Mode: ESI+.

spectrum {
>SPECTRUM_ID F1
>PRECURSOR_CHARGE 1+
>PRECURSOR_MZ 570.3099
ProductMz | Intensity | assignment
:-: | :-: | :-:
570.308 | 26 | precursor
510.289 | 30 | C27H44NO6S+ (loss of C2H4O2)
413.324 | 26 | 
412.320 | 75 | C27H42NO2+ (loss of C2H6O6S)
394.310 | 31 | C27H40NO+ (loss of C2H8O7S)
365.284 | 22 | C26H37O+
353.178 | 29 | C19H29O4S+
256.214 | 21 | 
255.211 | 100 | C19H27+
161.133 | 54 | C12H17+
161.096 | 28 | C11H13O+
121.065 | 33 | C8H9O+
95.085 | 15 | C7H11+
70.065 | 56 | C4H8N+
}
Ion C29H48NO8S+, likely [M+H]+ of C29H47NO8S; structure open. Observed at 3.7 min.

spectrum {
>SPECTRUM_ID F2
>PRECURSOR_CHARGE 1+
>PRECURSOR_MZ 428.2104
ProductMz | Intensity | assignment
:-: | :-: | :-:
276.127 | 6 | C12H22NO4S+ (loss of C9H12O2)
273.222 | 3 | 
206.049 | 3 | 
205.123 | 2 | 
166.095 | 13 | 
165.091 | 100 | C10H13O2+
137.096 | 3 | 
126.022 | 5 | C2H8NO3S+
123.117 | 7 | C9H15+
109.102 | 2 | 
95.086 | 3 | 
93.070 | 2 | 
91.889 | 3 | 
81.070 | 4 | 
}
Ion formula C21H34NO6S+; adduct and structure open. Likely class: Benzopyrans. Observed at 3.7 min.

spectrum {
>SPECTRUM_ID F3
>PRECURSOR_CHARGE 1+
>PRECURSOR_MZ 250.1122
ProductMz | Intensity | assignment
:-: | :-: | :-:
250.112 | 45 | precursor
233.153 | 12 | 
221.154 | 9 | 
194.050 | 11 | C7H8N5S+ (loss of C4H8)
182.050 | 100 | C6H8N5S+ (loss of C5H8)
133.102 | 7 | 
123.081 | 9 | 
121.101 | 7 | 
109.101 | 7 | C8H13+ (loss of C3H3N5S)
95.085 | 6 | C7H11+ (loss of C4H5N5S)
91.889 | 8 | 
79.054 | 9 | C6H7+ (loss of C5H9N5S)
69.070 | 20 | C5H9+ (loss of C6H7N5S)
67.055 | 6 | C5H7+ (loss of C6H9N5S)
}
Ion C11H16N5S+, likely [M+H]+ of C11H15N5S; structure open. Observed at 3.7 min.
Ranked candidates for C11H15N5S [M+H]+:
  N-(3-methylbut-2-enyl)-2-methylsulfanyl-7H-purin-6-amine, CSc1nc(NCC=C(C)C)c2[nH]cnc2n1: 52%
  not listed: 48%

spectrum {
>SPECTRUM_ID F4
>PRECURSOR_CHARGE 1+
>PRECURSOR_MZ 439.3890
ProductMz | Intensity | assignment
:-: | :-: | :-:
439.389 | 17 | precursor
421.379 | 11 | C26H49N2O2+ (loss of H2O)
345.328 | 4 | 
336.289 | 11 | C21H38NO2+ (loss of C5H13NO)
304.300 | 6 | C21H38N+ (loss of C5H13NO3)
128.107 | 4 | C7H14NO+
124.076 | 5 | C7H10NO+
95.086 | 3 | 
91.889 | 5 | 
87.100 | 4 | 
86.096 | 100 | C5H12N+
84.081 | 14 | C5H10N+
83.049 | 10 | C5H7O+
69.070 | 4 | 
}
Ion formula C26H51N2O3+; adduct and structure open. Observed at 3.7 min.

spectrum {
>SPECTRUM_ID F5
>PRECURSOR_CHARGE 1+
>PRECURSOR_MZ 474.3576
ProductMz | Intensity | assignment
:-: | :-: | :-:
474.359 | 6 | precursor
290.219 | 20 | 
289.216 | 100 | C19H29O2+ (loss of C10H19NO2)
271.206 | 14 | C19H27O+
253.195 | 11 | C19H25+
186.149 | 6 | C10H20NO2+
162.136 | 6 | 
161.132 | 47 | C12H17+
119.086 | 5 | C9H11+
114.091 | 69 | C6H12NO+
109.101 | 5 | C8H13+
107.086 | 4 | C8H11+
95.086 | 7 | C7H11+
81.070 | 5 | C6H9+
}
Ion formula C29H48NO4+; adduct and structure open. Observed at 3.8 min.

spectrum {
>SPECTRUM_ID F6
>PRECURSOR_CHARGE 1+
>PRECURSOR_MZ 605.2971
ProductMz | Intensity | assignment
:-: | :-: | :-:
481.218 | 13 | 
480.212 | 33 | C26H30N3O6+ (loss of C7H11NO)
462.203 | 14 | C26H28N3O5+ (loss of C7H13NO2)
317.150 | 36 | C17H21N2O4+
301.155 | 23 | C17H21N2O3+
300.143 | 24 | 
299.139 | 100 | C17H19N2O3+
289.154 | 28 | C16H21N2O3+
271.144 | 12 | C16H19N2O2+
229.134 | 10 | C14H17N2O+
180.102 | 23 | C10H14NO2+
166.086 | 36 | C9H12NO2+
148.076 | 12 | C9H10NO+
89.060 | 13 | 
}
Ion C33H41N4O7+, likely [M+H]+ of C33H40N4O7; structure open. Likely class: Tetrapyrroles and derivatives. Observed at 3.8 min.

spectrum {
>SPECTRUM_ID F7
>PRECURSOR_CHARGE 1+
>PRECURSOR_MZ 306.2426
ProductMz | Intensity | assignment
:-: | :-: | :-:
306.243 | 100 | precursor
289.182 | 1 | 
164.070 | 1 | C9H10NO2+ (loss of C10H22)
113.060 | 2 | C6H9O2+ (loss of C13H23N)
95.086 | 1 | C7H11+
86.096 | 2 | C5H12N+
83.086 | 2 | C6H11+
81.070 | 2 | C6H9+
81.053 | 1 | 
80.050 | 20 | C5H6N+
69.070 | 3 | C5H9+
67.055 | 1 | C5H7+
57.070 | 1 | C4H9+
55.055 | 1 | C4H7+
}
Ion formula C19H32NO2+; adduct and structure open. Observed at 3.8 min.

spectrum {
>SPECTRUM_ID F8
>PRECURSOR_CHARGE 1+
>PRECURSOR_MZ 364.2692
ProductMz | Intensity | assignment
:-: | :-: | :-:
312.225 | 8 | 
311.221 | 33 | C18H31O4+ (loss of 2 H2O + NH3)
294.214 | 22 | 
293.211 | 100 | C18H29O3+ (loss of H9NO3)
276.204 | 14 | 
275.200 | 60 | C18H27O2+ (loss of H11NO4)
257.190 | 10 | 
153.091 | 9 | C9H13O2+
133.101 | 8 | C10H13+
121.101 | 13 | C9H13+
109.101 | 12 | C8H13+
95.086 | 10 | C7H11+
81.070 | 12 | C6H9+
67.055 | 8 | C5H7+
}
Ion C18H38NO6+, likely [M+NH4]+ of C18H34O6; structure open. Likely class: Fatty Acyls. Observed at 3.8 min.
Ranked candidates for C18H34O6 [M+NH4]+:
  Phloionic acid, O=C(O)CCCCCCCC(O)C(O)CCCCCCCC(=O)O: 46%
  not listed: 54%

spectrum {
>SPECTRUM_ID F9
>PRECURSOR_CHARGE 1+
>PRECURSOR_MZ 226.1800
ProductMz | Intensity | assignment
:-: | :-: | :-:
226.180 | 100 | precursor
209.154 | 27 | 
208.170 | 18 | 
180.175 | 83 | C12H22N+ (loss of CH2O2)
163.148 | 40 | C12H19+ (loss of CH5NO2)
121.101 | 24 | C9H13+ (loss of C4H11NO2)
107.086 | 23 | C8H11+ (loss of C5H13NO2)
97.101 | 22 | C7H13+ (loss of C6H11NO2)
95.085 | 31 | C7H11+ (loss of C6H13NO2)
90.977 | 22 | 
83.086 | 35 | C6H11+ (loss of C7H13NO2)
81.070 | 34 | C6H9+ (loss of C7H15NO2)
69.070 | 15 | C5H9+ (loss of C8H15NO2)
55.055 | 14 | C4H7+ (loss of C9H17NO2)
}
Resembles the [M+H-H2O]+ spectrum of FA 13:1;O2 (m/z 227.1642); the precursor differs by +HN -O. That gives C13H24NO2+. Likely change: O replaced by NH (such as acid to amide). The formula is firmer than the structure. Observed at 3.8 min.

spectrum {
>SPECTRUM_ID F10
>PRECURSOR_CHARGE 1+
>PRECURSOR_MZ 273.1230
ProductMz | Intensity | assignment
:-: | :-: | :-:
273.123 | 29 | precursor
256.097 | 100 | C15H14NO3+ (loss of NH3)
228.102 | 27 | C14H14NO2+ (loss of CH3NO)
227.118 | 30 | C14H15N2O+ (loss of CH2O2)
189.055 | 33 | C11H9O3+ (loss of C4H8N2)
179.143 | 20 | 
161.132 | 26 | C12H17+ (loss of C3N2O3)
138.055 | 90 | C7H8NO2+ (loss of C8H9NO)
137.133 | 40 | 
136.076 | 40 | C8H10NO+ (loss of C7H7NO2)
95.086 | 29 | C7H11+ (loss of C8H6N2O3)
90.977 | 17 | 
81.070 | 30 | C6H9+ (loss of C9H8N2O3)
67.055 | 41 | C5H7+
}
Ion formula C15H17N2O3+; adduct and structure open. Observed at 3.9 min.

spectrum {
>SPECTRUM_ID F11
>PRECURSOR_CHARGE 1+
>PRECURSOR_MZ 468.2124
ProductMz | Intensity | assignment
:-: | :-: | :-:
468.212 | 100 | precursor
450.202 | 9 | C25H28N3O5+ (loss of H2O)
409.195 | 13 | 
408.192 | 57 | C23H26N3O4+ (loss of C2H4O2)
397.310 | 10 | 
390.181 | 14 | C23H24N3O3+ (loss of C2H6O3)
343.128 | 21 | C18H19N2O5+ (loss of C7H11NO)
299.139 | 33 | C17H19N2O3+ (loss of C8H11NO3)
288.146 | 9 | C16H20N2O3+•
287.139 | 31 | C16H19N2O3+ (loss of C9H11NO3)
272.114 | 11 | 
271.107 | 18 | C15H15N2O3+ (loss of C10H15NO3)
227.118 | 13 | C14H15N2O+
81.070 | 13 | C6H9+
}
Ion C25H30N3O6+, likely [M+H]+ of C25H29N3O6; structure open. Likely class: Tetrapyrroles and derivatives. Observed at 3.9 min.

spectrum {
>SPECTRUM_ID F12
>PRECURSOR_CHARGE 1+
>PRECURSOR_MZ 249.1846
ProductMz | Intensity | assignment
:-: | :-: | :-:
249.185 | 100 | precursor
213.164 | 13 | C16H21+ (loss of 2 H2O)
137.096 | 14 | C9H13O+ (loss of C7H12O)
135.117 | 25 | C10H15+ (loss of C6H10O2)
131.086 | 16 | C10H11+ (loss of C6H14O2)
121.101 | 72 | C9H13+ (loss of C7H12O2)
109.101 | 15 | C8H13+ (loss of C8H12O2)
107.085 | 46 | C8H11+ (loss of C8H14O2)
95.085 | 25 | C7H11+ (loss of C9H14O2)
93.070 | 42 | C7H9+ (loss of C9H16O2)
91.054 | 18 | C7H7+ (loss of C9H18O2)
81.070 | 20 | C6H9+ (loss of C10H16O2)
79.054 | 22 | C6H7+ (loss of C10H18O2)
67.054 | 18 | C5H7+ (loss of C11H18O2)
}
Ion formula C16H25O2+; adduct and structure open. Observed at 3.9 min.

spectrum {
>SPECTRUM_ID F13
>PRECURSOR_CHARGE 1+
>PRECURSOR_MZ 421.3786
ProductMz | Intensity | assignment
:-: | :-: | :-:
421.378 | 30 | precursor
345.326 | 3 | 
336.289 | 5 | C21H38NO2+ (loss of C5H11N)
328.299 | 2 | 
304.300 | 6 | C21H38N+ (loss of C5H11NO2)
280.263 | 2 | 
128.107 | 5 | C7H14NO+
95.086 | 2 | 
87.100 | 4 | 
86.096 | 100 | C5H12N+
84.081 | 12 | C5H10N+
83.049 | 8 | C5H7O+
81.070 | 2 | 
69.070 | 3 | 
}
Best ion formula, uncertain: C26H49N2O2+. Observed at 4.0 min.

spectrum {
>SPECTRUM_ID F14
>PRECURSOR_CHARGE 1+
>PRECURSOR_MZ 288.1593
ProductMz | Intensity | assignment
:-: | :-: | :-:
288.159 | 51 | precursor
226.180 | 3 | 
204.074 | 13 | 
203.070 | 100 | C12H11O3+ (loss of C5H11N)
175.075 | 5 | C11H11O2+ (loss of C6H11NO)
152.107 | 4 | 
143.049 | 3 | 
137.060 | 20 | C8H9O2+ (loss of C9H13NO)
112.076 | 7 | C6H10NO+ (loss of C11H12O2)
109.101 | 3 | 
90.977 | 5 | 
86.096 | 3 | 
84.081 | 4 | C5H10N+
69.070 | 5 | C5H9+
}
Ion formula C17H22NO3+; adduct and structure open. Likely class: Phenols. Observed at 4.0 min.

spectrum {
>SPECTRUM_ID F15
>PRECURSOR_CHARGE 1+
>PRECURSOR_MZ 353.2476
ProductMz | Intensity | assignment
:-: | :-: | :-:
353.248 | 100 | precursor
335.237 | 46 | C24H31O+ (loss of H2O)
317.226 | 28 | C24H29+ (loss of 2 H2O)
297.185 | 22 | C20H25O2+ (loss of C4H8)
285.185 | 16 | C19H25O2+ (loss of C5H8)
272.172 | 19 | 
271.169 | 72 | C18H23O2+ (loss of C6H10)
253.158 | 46 | C18H21O+ (loss of C6H12O)
245.153 | 21 | C16H21O2+ (loss of C8H12)
235.148 | 57 | C18H19+ (loss of C6H14O2)
225.164 | 19 | C17H21+ (loss of C7H12O2)
209.133 | 18 | C16H17+ (loss of C8H16O2)
143.086 | 22 | C11H11+
95.085 | 17 | C7H11+
}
Ion formula C24H33O2+; adduct and structure open. Likely class: Steroids and steroid derivatives. Observed at 4.0 min.

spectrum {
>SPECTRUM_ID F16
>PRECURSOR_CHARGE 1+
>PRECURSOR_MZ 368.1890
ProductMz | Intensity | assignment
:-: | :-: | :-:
368.189 | 91 | precursor
322.182 | 27 | C18H28NO2S+ (loss of CH2O2)
309.171 | 16 | 
308.168 | 38 | C17H26NO2S+ (loss of C2H4O2)
132.012 | 100 | C4H6NO2S+
119.086 | 16 | C9H11+
116.071 | 45 | C5H10NO2+
107.086 | 14 | C8H11+
95.085 | 16 | C7H11+
93.070 | 17 | C7H9+
91.054 | 13 | C7H7+
81.070 | 18 | C6H9+
79.054 | 22 | C6H7+
67.055 | 15 | C5H7+
}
Ion C19H30NO4S+, likely [M+H]+ of C19H29NO4S; structure open. Observed at 4.1 min.

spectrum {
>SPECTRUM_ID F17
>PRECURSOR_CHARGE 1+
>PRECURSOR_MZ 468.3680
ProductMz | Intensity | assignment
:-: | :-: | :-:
415.320 | 48 | C27H43O3+ (loss of 2 H2O + NH3)
398.314 | 23 | 
397.310 | 74 | C27H41O2+ (loss of H9NO3)
380.302 | 34 | 
379.299 | 100 | C27H39O+ (loss of H11NO4)
361.289 | 23 | 
297.221 | 38 | 
279.211 | 23 | 
253.195 | 30 | C19H25+
251.179 | 30 | C19H23+
171.117 | 23 | C13H15+
145.101 | 42 | C11H13+
109.101 | 51 | C8H13+
81.070 | 22 | C6H9+
}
Ion C27H50NO5+, likely [M+NH4]+ of C27H46O5; structure open. Likely class: Steroids and steroid derivatives. Observed at 4.1 min.

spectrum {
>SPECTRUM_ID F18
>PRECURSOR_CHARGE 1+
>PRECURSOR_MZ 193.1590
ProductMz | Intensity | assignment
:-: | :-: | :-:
193.159 | 86 | precursor
175.148 | 91 | C13H19+ (loss of H2O)
170.973 | 75 | 
135.117 | 100 | C10H15+ (loss of C3H6O)
135.044 | 72 | 
133.102 | 42 | C10H13+ (loss of C3H8O)
130.017 | 50 | 
121.102 | 36 | C9H13+ (loss of C4H8O)
107.086 | 44 | C8H11+ (loss of C5H10O)
95.085 | 74 | C7H11+ (loss of C6H10O)
93.070 | 53 | C7H9+ (loss of C6H12O)
89.060 | 64 | 
81.070 | 40 | C6H9+ (loss of C7H12O)
58.066 | 36 | 
}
Ion formula C13H21O+; adduct and structure open. May be an in-source fragment. Observed at 4.1 min.

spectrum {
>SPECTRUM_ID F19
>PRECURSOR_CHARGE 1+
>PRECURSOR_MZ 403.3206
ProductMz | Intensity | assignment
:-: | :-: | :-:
386.313 | 29 | 
385.310 | 100 | C26H41O2+ (loss of H2O)
253.195 | 27 | 
159.117 | 36 | C12H15+
147.117 | 25 | C11H15+
145.101 | 35 | C11H13+
133.101 | 24 | C10H13+
129.091 | 38 | C7H13O2+
121.101 | 23 | C9H13+
119.049 | 100 | 
109.101 | 23 | C8H13+
107.086 | 28 | C8H11+
95.085 | 48 | C7H11+
81.070 | 33 | C6H9+
}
Level 3: related to the [M+H-2H2O]+ ion of Muricholic acid, CC(CCC(=O)O)C1CCC2C3C(O)C(O)C4CC(O)CCC4(C)C3CCC12C, with +C2H6 (+30.0470 Da). Ion formula C26H43O3+. Treat the relationship as a lead only. Observed at 4.2 min.

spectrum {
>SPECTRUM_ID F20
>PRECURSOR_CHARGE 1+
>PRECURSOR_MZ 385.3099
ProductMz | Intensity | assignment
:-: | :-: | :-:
385.310 | 100 | precursor
215.180 | 28 | C16H23+ (loss of C10H18O2)
213.164 | 27 | C16H21+ (loss of C10H20O2)
159.117 | 39 | C12H15+
147.117 | 39 | C11H15+
145.101 | 30 | C11H13+
135.117 | 41 | C10H15+
133.101 | 32 | C10H13+
129.091 | 39 | C7H13O2+
121.101 | 37 | C9H13+
107.086 | 44 | C8H11+
105.070 | 43 | C8H9+
95.085 | 54 | C7H11+
81.070 | 41 | C6H9+
}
Ion formula C26H41O2+; adduct and structure open. Co-elutes with F19, which gives this ion as a fragment: possibly formed in the source. Observed at 4.2 min.

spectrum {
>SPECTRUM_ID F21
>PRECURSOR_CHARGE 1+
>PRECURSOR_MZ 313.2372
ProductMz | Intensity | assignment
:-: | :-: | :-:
296.230 | 31 | 
295.227 | 100 | C18H31O3+ (loss of H2O)
277.216 | 76 | C18H29O2+ (loss of 2 H2O)
169.122 | 36 | C10H17O2+ (loss of C8H16O2)
163.111 | 26 | C11H15O+ (loss of C7H18O3)
141.128 | 65 | 
135.117 | 23 | C10H15+ (loss of C8H18O4)
109.101 | 28 | C8H13+
107.086 | 26 | C8H11+
99.080 | 40 | C6H11O+
95.085 | 23 | C7H11+
81.070 | 34 | C6H9+
71.086 | 44 | C5H11+
67.055 | 35 | C5H7+
}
Level 3: related to FA 18:2;O, with +O (+15.9949 Da). Ion C18H33O4+, neutral C18H32O4. The scaffold is a hypothesis. Observed at 4.2 min.

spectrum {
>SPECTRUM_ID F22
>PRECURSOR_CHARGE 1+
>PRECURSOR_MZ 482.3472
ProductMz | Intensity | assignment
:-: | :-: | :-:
447.310 | 23 | C27H43O5+ (loss of H2O + NH3)
431.314 | 23 | 
429.299 | 55 | C27H41O4+ (loss of 2 H2O + NH3)
413.305 | 72 | 
412.292 | 37 | 
411.289 | 100 | C27H39O3+ (loss of H9NO3)
365.284 | 27 | C26H37O+ (loss of CH11NO5)
329.211 | 26 | 
253.195 | 29 | C19H25+
183.117 | 21 | C14H15+
169.101 | 31 | C13H13+
157.086 | 19 | C8H13O3+
145.101 | 33 | C11H13+
95.086 | 31 | C7H11+
}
Ion C27H48NO6+, likely [M+NH4]+ of C27H44O6; structure open. Likely class: Steroids and steroid derivatives. Observed at 4.3 min.

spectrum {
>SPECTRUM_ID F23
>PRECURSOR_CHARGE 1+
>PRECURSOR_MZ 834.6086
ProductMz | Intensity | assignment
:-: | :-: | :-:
427.325 | 3 | 
426.321 | 12 | C24H44NO5+
391.284 | 3 | 
374.277 | 14 | 
373.273 | 57 | C24H37O3+
356.266 | 25 | 
355.263 | 100 | C24H35O2+
337.252 | 6 | C24H33O+
319.242 | 5 | C24H31+
245.153 | 5 | C16H21O2+
227.143 | 3 | 
213.164 | 5 | C16H21+
199.148 | 3 | 
159.117 | 4 | 
}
Ion formula C48H84NO10+; adduct and structure open. Observed at 4.3 min.

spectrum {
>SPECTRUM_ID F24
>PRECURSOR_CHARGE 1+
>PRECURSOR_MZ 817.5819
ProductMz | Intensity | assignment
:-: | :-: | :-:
374.277 | 10 | 
373.274 | 37 | C24H37O3+
356.266 | 26 | 
355.263 | 100 | C24H35O2+
337.252 | 7 | C24H33O+
319.241 | 5 | C24H31+
245.153 | 6 | C16H21O2+
227.179 | 3 | 
227.143 | 3 | 
213.164 | 6 | C16H21+
209.133 | 3 | 
199.148 | 4 | 
159.117 | 4 | C12H15+
145.101 | 3 | 
}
Ion formula C48H81O10+; adduct and structure open. Likely class: Steroids and steroid derivatives. Observed at 4.3 min.
Ranked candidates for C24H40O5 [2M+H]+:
  cholic acid, CC(CCC(=O)O)C1CCC2C3C(O)CC4CC(O)CCC4(C)C3CC(O)C12C: 30%
  not listed: 70%

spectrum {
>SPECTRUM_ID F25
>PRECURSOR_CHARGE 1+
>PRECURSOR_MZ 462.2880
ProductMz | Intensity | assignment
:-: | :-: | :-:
445.281 | 14 | 
444.278 | 42 | C23H42NO5S+ (loss of H2O)
386.236 | 9 | C20H36NO4S+ (loss of C3H8O2)
344.225 | 16 | C18H34NO3S+ (loss of C5H10O3)
208.064 | 8 | C7H14NO4S+
169.036 | 6 | 
168.033 | 100 | C4H10NO4S+
166.053 | 9 | C5H12NO3S+
138.022 | 6 | C3H8NO3S+
126.022 | 26 | C2H8NO3S+
121.101 | 6 | C9H13+
95.086 | 7 | C7H11+
83.049 | 64 | C5H7O+
81.070 | 8 | C6H9+
}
Best ion formula, uncertain: C23H44NO6S+. Observed at 4.4 min.

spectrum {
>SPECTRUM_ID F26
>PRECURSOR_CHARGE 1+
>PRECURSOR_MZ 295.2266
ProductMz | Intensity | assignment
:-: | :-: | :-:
295.226 | 40 | precursor
277.216 | 100 | C18H29O2+ (loss of H2O)
277.179 | 37 | 
149.133 | 26 | C11H17+ (loss of C7H14O3)
137.060 | 79 | C8H9O2+ (loss of C10H22O)
135.117 | 59 | C10H15+ (loss of C8H16O3)
121.101 | 76 | C9H13+ (loss of C9H18O3)
109.101 | 31 | C8H13+ (loss of C10H18O3)
107.086 | 35 | C8H11+ (loss of C10H20O3)
95.086 | 41 | C7H11+
93.070 | 32 | C7H9+
90.977 | 48 | 
83.086 | 27 | C6H11+
81.070 | 53 | C6H9+
}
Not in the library, but it fragments like FA 18:4 offset by +18.0106 = +H2O. That gives C18H31O3+. The scaffold is a hypothesis. Observed at 4.4 min.

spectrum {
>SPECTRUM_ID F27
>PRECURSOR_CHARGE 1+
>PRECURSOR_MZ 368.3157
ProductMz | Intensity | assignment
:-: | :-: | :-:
368.316 | 27 | precursor
351.309 | 32 | 
350.305 | 100 | C22H40NO2+ (loss of H2O)
310.183 | 10 | 
292.263 | 5 | C19H34NO+ (loss of C3H8O2)
250.253 | 8 | C17H32N+ (loss of C5H10O3)
135.117 | 5 | C10H15+
132.012 | 12 | 
105.070 | 12 | C8H9+
95.086 | 10 | C7H11+
93.070 | 7 | C7H9+
81.070 | 10 | C6H9+
74.060 | 47 | C3H8NO+
67.055 | 5 | C5H7+
}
Ion formula C22H42NO3+; adduct and structure open. Observed at 4.4 min.

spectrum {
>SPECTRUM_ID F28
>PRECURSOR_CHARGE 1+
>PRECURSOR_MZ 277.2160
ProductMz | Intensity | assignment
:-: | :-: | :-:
277.216 | 65 | precursor
171.138 | 18 | C10H19O2+ (loss of C8H10)
149.024 | 21 | 
137.060 | 100 | C8H9O2+ (loss of C10H20)
135.117 | 58 | C10H15+ (loss of C8H14O2)
121.101 | 60 | C9H13+ (loss of C9H16O2)
111.044 | 20 | C6H7O2+ (loss of C12H22)
107.086 | 23 | C8H11+ (loss of C10H18O2)
97.065 | 20 | C6H9O+ (loss of C12H20O)
95.085 | 33 | C7H11+ (loss of C11H18O2)
93.070 | 39 | C7H9+ (loss of C11H20O2)
81.070 | 41 | C6H9+ (loss of C12H20O2)
79.054 | 29 | C6H7+ (loss of C12H22O2)
67.055 | 38 | C5H7+
}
Ion formula C18H29O2+; adduct and structure open. Likely class: Fatty Acyls. Observed at 4.4 min.

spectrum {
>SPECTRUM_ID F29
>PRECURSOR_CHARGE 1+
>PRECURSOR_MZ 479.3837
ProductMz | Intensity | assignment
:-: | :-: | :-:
479.384 | 91 | precursor
336.290 | 11 | C21H38NO2+ (loss of C7H13NO2)
299.139 | 15 | 
185.128 | 17 | C9H17N2O2+
167.118 | 19 | C9H15N2O+
144.102 | 99 | C7H14NO2+
142.086 | 11 | C7H12NO2+
126.091 | 60 | C7H12NO+
102.091 | 100 | C5H12NO+
85.065 | 29 | C5H9O+
84.081 | 44 | C5H10N+
83.049 | 19 | C5H7O+
67.054 | 10 | C5H7+
60.045 | 9 | C2H6NO+
}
Ion C28H51N2O4+, likely [M+H]+ of C28H50N2O4; structure open. Observed at 4.4 min.
Ranked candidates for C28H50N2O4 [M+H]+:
  Carpaine, CC1NC2CCCCCCCC(=O)OC3CCC(CCCCCCCC(=O)OC1CC2)NC3C: 14%
  not listed: 86%

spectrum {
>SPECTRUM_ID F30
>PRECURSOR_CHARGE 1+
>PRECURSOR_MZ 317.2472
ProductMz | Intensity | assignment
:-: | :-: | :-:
317.247 | 99 | precursor
203.143 | 62 | C14H19O+ (loss of C7H14O)
193.123 | 43 | C12H17O2+ (loss of C9H16)
131.086 | 35 | C10H11+ (loss of C11H22O2)
109.101 | 46 | C8H13+
99.080 | 67 | C6H11O+
95.085 | 55 | C7H11+
95.049 | 48 | C6H7O+
93.070 | 45 | C7H9+
83.086 | 40 | C6H11+
81.070 | 48 | C6H9+
81.034 | 100 | C5H5O+
71.086 | 63 | C5H11+
67.055 | 66 | C5H7+
}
Ion formula C21H33O2+; adduct and structure open. Observed at 4.4 min.
Ranked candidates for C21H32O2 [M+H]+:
  CCCCCC(=O)C=CC=CCCCCCCCc1ccco1 (in silico): 11%
  not listed: 89%

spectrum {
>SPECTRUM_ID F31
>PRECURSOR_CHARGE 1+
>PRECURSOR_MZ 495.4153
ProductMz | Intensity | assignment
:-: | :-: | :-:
495.417 | 27 | precursor
478.409 | 41 | 
477.405 | 100 | C29H53N2O3+ (loss of H2O)
419.363 | 47 | C26H47N2O2+ (loss of C3H8O2)
377.353 | 22 | C24H45N2O+ (loss of C5H10O3)
201.160 | 49 | C10H21N2O2+
159.149 | 29 | C8H19N2O+
142.123 | 38 | C8H16NO+
140.107 | 18 | C8H14NO+
95.086 | 21 | C7H11+
86.096 | 47 | C5H12N+
84.081 | 45 | C5H10N+
83.049 | 17 | C5H7O+
81.070 | 20 | C6H9+
}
Ion C29H55N2O4+, likely [M+H]+ of C29H54N2O4; structure open. Observed at 4.5 min.

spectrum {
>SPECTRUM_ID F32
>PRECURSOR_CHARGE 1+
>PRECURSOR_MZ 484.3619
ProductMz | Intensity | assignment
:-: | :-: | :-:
432.318 | 9 | 
431.315 | 30 | C27H43O4+ (loss of 2 H2O + NH3)
414.308 | 33 | 
413.305 | 100 | C27H41O3+ (loss of H9NO3)
367.299 | 8 | C26H39O+ (loss of CH11NO5)
227.180 | 7 | C17H23+
213.164 | 10 | C16H21+
159.117 | 13 | C12H15+
147.117 | 7 | C11H15+
145.101 | 14 | C11H13+
135.117 | 6 | C10H15+
113.096 | 9 | C7H13O+
101.060 | 7 | C5H9O2+
95.086 | 7 | C7H11+
}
Ion C27H50NO6+, likely [M+NH4]+ of C27H46O6; structure open. Likely class: Steroids and steroid derivatives. Observed at 4.5 min.
Ranked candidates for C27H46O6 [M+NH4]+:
  CC(CCC(O)C(C)C(=O)O)C1CCC2C3C(O)CC4CC(O)CCC4(C)C3CC(O)C12C: 13%
  CC(CCCC(C)(O)C(=O)O)C1CCC2C3C(O)CC4CC(O)CCC4(C)C3CC(O)C12C: 11%
  CC(CCC(O)C(C)C(=O)O)C1C(O)CC2C3C(O)CC4CC(O)CCC4(C)C3CCC21C: 3%
  not listed: 73%

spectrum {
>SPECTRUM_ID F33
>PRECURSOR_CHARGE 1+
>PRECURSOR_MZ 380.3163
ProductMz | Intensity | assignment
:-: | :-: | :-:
380.316 | 100 | precursor
364.320 | 14 | 
362.305 | 10 | C23H40NO2+ (loss of H2O)
317.211 | 6 | 
263.256 | 18 | 
262.253 | 70 | C18H32N+ (loss of C5H10O3)
104.071 | 67 | C4H10NO2+
95.086 | 14 | C7H11+
91.889 | 7 | 
86.060 | 31 | C4H8NO+
83.086 | 7 | C6H11+
81.070 | 10 | C6H9+
67.055 | 6 | C5H7+
58.066 | 6 | C3H8N+
}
Ion formula C23H42NO3+; adduct and structure open. Observed at 4.5 min.

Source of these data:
Organism: Homo sapiens
MS platform: Q Exactive
Preparation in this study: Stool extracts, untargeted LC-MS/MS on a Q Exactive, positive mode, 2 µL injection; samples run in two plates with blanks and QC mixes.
Sample: material: stool; method: positive mode, Q Exactive; clinical group: schizophrenia
Project: Schizophrenia and aging study
